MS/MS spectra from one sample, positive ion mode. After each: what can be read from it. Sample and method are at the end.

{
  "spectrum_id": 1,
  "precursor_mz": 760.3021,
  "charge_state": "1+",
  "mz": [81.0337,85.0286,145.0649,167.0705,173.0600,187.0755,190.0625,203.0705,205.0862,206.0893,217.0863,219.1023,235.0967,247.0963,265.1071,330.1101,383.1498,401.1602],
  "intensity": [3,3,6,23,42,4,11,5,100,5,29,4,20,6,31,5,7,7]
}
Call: [M+NH4]+ of Eleutheroside E (C34H46O18); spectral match. COc1cc(C2OCC3C(c4cc(OC)c(OC5OC(CO)C(O)C(O)C5O)c(OC)c4)OCC23)cc(OC)c1OC1OC(CO)C(O)C(O)C1O A positional isomer or stereoisomer could give the same spectrum. Belongs to Lignan glycosides. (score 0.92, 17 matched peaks). It comes off at 2.3 min.
Annotated peaks: 167.0705 = C9H11O3+; 173.0600 = C11H9O2+; 190.0625 = C11H10O3+•; 203.0705 = C12H11O3+; 205.0862 = C12H13O3+; 217.0863 = C13H13O3+; 219.1023 = C13H15O3+; 235.0967 = C13H15O4+; 247.0963 = C14H15O4+; 265.1071 = C14H17O5+; 383.1498 = C22H23O6+; 401.1602 = C22H25O7+

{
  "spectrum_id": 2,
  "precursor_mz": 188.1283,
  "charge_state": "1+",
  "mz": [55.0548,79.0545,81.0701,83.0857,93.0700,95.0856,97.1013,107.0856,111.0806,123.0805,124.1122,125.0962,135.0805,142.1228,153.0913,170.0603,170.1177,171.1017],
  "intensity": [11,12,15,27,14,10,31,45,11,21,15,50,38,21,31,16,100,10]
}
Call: C9H18NO3+; most likely C9H17NO3 as [M+H]+. No structure assigned. Class: Fatty Acyls. It comes off at 2.2 min.
Annotated peaks: 55.0548 = C4H7+; 79.0545 = C6H7+; 81.0701 = C6H9+; 83.0857 = C6H11+; 93.0700 = C7H9+; 95.0856 = C7H11+; 97.1013 = C7H13+; 107.0856 = C8H11+; 111.0806 = C7H11O+; 124.1122 = C8H14N+; 135.0805 = C9H11O+; 142.1228 = C8H16NO+; 153.0913 = C9H13O2+; 170.1177 = C9H16NO2+; 171.1017 = C9H15O3+
Possible structures for C9H17NO3 [M+H]+ (probability): 9-amino-9-oxononanoic acid, NC(=O)CCCCCCCC(=O)O, p=0.52; 8-amino-7-oxononanoic acid, CC(N)C(=O)CCCCCC(=O)O, p=0.07; 8-amino-2-methyl-8-oxooctanoic acid, CC(CCCCCC(N)=O)C(=O)O, p=0.05; not listed, p=0.36

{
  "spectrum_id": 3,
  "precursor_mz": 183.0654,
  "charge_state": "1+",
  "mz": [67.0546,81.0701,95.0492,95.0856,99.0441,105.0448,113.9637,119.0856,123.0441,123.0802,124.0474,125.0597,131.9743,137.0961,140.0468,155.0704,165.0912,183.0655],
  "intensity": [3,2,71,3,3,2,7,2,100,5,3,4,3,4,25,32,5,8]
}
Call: C9H11O4+; most likely C9H10O4 as [M+H]+. No structure assigned. It comes off at 2.2 min.
Annotated peaks: 95.0492 = C6H7O+; 123.0441 = C7H7O2+; 125.0597 = C7H9O2+; 140.0468 = C7H8O3+•; 155.0704 = C8H11O3+; 183.0655 = C9H11O4+ (precursor)
Possible structures for C9H10O4 [M+H]+ (probability): Syringaldehyde, COc1cc(C=O)cc(OC)c1O, p=0.29; 5-hydroxy-2,4-dimethoxybenzaldehyde, COc1cc(OC)c(C=O)cc1O, p=0.03; 4-hydroxy-2,5-dimethoxybenzaldehyde, COc1cc(C=O)c(OC)cc1O, p=0.03; not listed, p=0.65

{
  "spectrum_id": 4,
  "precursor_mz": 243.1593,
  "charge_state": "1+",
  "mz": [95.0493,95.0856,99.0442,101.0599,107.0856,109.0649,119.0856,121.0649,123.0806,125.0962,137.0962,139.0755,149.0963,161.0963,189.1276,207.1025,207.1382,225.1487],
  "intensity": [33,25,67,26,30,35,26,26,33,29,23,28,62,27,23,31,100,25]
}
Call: C13H23O4+; most likely C13H22O4 as [M+H]+. No structure assigned. It comes off at 2.1 min.
Annotated peaks: 95.0493 = C6H7O+; 95.0856 = C7H11+; 99.0442 = C5H7O2+; 101.0599 = C5H9O2+; 107.0856 = C8H11+; 109.0649 = C7H9O+; 119.0856 = C9H11+; 121.0649 = C8H9O+; 137.0962 = C9H13O+; 139.0755 = C8H11O2+; 149.0963 = C10H13O+; 161.0963 = C11H13O+; 189.1276 = C13H17O+; 207.1382 = C13H19O2+; 225.1487 = C13H21O3+

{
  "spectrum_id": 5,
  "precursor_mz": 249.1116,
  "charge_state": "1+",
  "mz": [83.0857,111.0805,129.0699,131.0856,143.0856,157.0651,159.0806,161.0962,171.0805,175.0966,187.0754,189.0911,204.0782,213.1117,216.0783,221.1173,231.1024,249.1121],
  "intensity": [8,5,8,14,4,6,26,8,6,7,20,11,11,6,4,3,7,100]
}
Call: The ion is C14H17O4+. It comes off at 2.3 min.
Annotated peaks: 83.0857 = C6H11+; 111.0805 = C7H11O+; 129.0699 = C10H9+; 131.0856 = C10H11+; 143.0856 = C11H11+; 157.0651 = C11H9O+; 159.0806 = C11H11O+; 161.0962 = C11H13O+; 171.0805 = C12H11O+; 187.0754 = C12H11O2+; 189.0911 = C12H13O2+; 204.0782 = C12H12O3+•; 216.0783 = C13H12O3+•; 221.1173 = C13H17O3+; 231.1024 = C14H15O3+; 249.1121 = C14H17O4+ (precursor)

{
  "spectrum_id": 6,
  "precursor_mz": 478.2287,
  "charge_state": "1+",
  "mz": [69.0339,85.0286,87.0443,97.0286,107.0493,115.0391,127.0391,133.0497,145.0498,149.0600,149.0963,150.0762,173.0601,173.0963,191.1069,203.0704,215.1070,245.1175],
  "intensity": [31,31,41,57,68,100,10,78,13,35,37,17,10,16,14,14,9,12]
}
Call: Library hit: CC(CCc1ccc(O)cc1)OC1OC(COC2OCC(O)(CO)C2O)C(O)C(O)C1O; C21H32O11; [M+NH4]+. Regioisomers cannot be ruled out by MS2. It comes off at 2.2 min.
Annotated peaks: 69.0339 = C4H5O+; 85.0286 = C4H5O2+; 87.0443 = C4H7O2+; 97.0286 = C5H5O2+; 107.0493 = C7H7O+; 115.0391 = C5H7O3+; 127.0391 = C6H7O3+; 133.0497 = C5H9O4+; 145.0498 = C6H9O4+; 149.0600 = C9H9O2+; 149.0963 = C10H13O+; 150.0762 = C5H12NO4+; 173.0601 = C11H9O2+; 173.0963 = C12H13O+; 191.1069 = C12H15O2+; 203.0704 = C12H11O3+; 215.1070 = C14H15O2+; 245.1175 = C15H17O3+

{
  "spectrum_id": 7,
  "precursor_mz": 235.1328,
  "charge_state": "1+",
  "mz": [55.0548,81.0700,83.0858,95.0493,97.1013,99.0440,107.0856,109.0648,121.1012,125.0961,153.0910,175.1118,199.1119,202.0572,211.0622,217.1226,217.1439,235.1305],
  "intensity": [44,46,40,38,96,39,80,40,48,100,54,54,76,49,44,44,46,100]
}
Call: The ion is C14H19O3+. It comes off at 2.1 min.
Annotated peaks: 55.0548 = C4H7+; 81.0700 = C6H9+; 83.0858 = C6H11+; 95.0493 = C6H7O+; 97.1013 = C7H13+; 99.0440 = C5H7O2+; 107.0856 = C8H11+; 109.0648 = C7H9O+; 153.0910 = C9H13O2+; 175.1118 = C12H15O+; 199.1119 = C14H15O+; 217.1226 = C14H17O2+; 235.1305 = C14H19O3+ (precursor)

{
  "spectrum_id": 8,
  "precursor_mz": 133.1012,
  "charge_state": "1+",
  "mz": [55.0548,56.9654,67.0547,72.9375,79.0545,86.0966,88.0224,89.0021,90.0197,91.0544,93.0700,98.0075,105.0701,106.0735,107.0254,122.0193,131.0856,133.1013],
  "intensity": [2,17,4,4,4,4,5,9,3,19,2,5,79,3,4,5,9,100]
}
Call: The ion is C10H13+. It comes off at 2.2 min.
Annotated peaks: 67.0547 = C5H7+; 79.0545 = C6H7+; 91.0544 = C7H7+; 105.0701 = C8H9+

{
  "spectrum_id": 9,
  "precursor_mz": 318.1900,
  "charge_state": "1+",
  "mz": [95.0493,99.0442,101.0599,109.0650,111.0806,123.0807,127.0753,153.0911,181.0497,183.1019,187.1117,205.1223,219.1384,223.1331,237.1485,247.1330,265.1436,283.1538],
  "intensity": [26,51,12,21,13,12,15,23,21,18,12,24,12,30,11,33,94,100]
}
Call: C15H28NO6+; most likely C15H24O6 as [M+NH4]+. No structure assigned. It comes off at 2.1 min.
Annotated peaks: 95.0493 = C6H7O+; 99.0442 = C5H7O2+; 101.0599 = C5H9O2+; 109.0650 = C7H9O+; 111.0806 = C7H11O+; 127.0753 = C7H11O2+; 153.0911 = C9H13O2+; 183.1019 = C10H15O3+; 187.1117 = C13H15O+; 205.1223 = C13H17O2+; 219.1384 = C14H19O2+; 223.1331 = C13H19O3+; 237.1485 = C14H21O3+; 247.1330 = C15H19O3+; 265.1436 = C15H21O4+; 283.1538 = C15H23O5+

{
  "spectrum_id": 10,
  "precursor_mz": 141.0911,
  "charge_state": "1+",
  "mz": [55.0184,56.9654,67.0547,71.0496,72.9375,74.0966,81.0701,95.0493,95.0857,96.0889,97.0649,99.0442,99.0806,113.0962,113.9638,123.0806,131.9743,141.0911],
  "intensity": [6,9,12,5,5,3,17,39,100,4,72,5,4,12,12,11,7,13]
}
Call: The ion is C8H13O2+. It comes off at 2.2 min.
Annotated peaks: 55.0184 = C3H3O+; 67.0547 = C5H7+; 71.0496 = C4H7O+; 81.0701 = C6H9+; 95.0493 = C6H7O+; 95.0857 = C7H11+; 97.0649 = C6H9O+; 99.0442 = C5H7O2+; 113.0962 = C7H13O+; 141.0911 = C8H13O2+ (precursor)

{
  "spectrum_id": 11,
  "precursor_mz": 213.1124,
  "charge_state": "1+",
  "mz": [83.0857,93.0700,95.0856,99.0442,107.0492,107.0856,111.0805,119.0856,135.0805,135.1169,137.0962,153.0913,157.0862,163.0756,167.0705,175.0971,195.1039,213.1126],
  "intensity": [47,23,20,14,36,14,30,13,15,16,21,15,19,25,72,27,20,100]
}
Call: The ion is C11H17O4+. It comes off at 2.2 min.
Annotated peaks: 83.0857 = C6H11+; 93.0700 = C7H9+; 95.0856 = C7H11+; 99.0442 = C5H7O2+; 107.0492 = C7H7O+; 107.0856 = C8H11+; 111.0805 = C7H11O+; 119.0856 = C9H11+; 135.0805 = C9H11O+; 135.1169 = C10H15+; 137.0962 = C9H13O+; 153.0913 = C9H13O2+; 157.0862 = C8H13O3+; 163.0756 = C10H11O2+; 167.0705 = C9H11O3+; 175.0971 = C8H15O4+; 213.1126 = C11H17O4+ (precursor)

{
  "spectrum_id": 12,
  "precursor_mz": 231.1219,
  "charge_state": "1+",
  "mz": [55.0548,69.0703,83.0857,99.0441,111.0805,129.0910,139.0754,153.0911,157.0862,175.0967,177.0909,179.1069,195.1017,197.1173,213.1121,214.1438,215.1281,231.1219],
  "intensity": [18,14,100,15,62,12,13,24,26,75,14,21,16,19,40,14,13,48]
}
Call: C11H19O5+; most likely C11H18O5 as [M+H]+. No structure assigned. It comes off at 2.1 min.
Annotated peaks: 55.0548 = C4H7+; 69.0703 = C5H9+; 83.0857 = C6H11+; 99.0441 = C5H7O2+; 111.0805 = C7H11O+; 129.0910 = C7H13O2+; 139.0754 = C8H11O2+; 153.0911 = C9H13O2+; 157.0862 = C8H13O3+; 175.0967 = C8H15O4+; 177.0909 = C11H13O2+; 195.1017 = C11H15O3+; 213.1121 = C11H17O4+; 231.1219 = C11H19O5+ (precursor)
Possible structures for C11H18O5 [M+H]+ (probability): 8-(oxiran-2-ylmethoxy)-8-oxooctanoic acid, O=C(O)CCCCCCC(=O)OCC1CO1, p=0.28; not listed, p=0.72

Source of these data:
Source: Homo sapiens
Instrument: Q Exactive
Sample metadata: material: vagina; method: C18 positive ESI, Q Exactive; extract: ethanol-water (9:1); clinical group: healthy
Dataset: Amerindians UrbanizationGradient
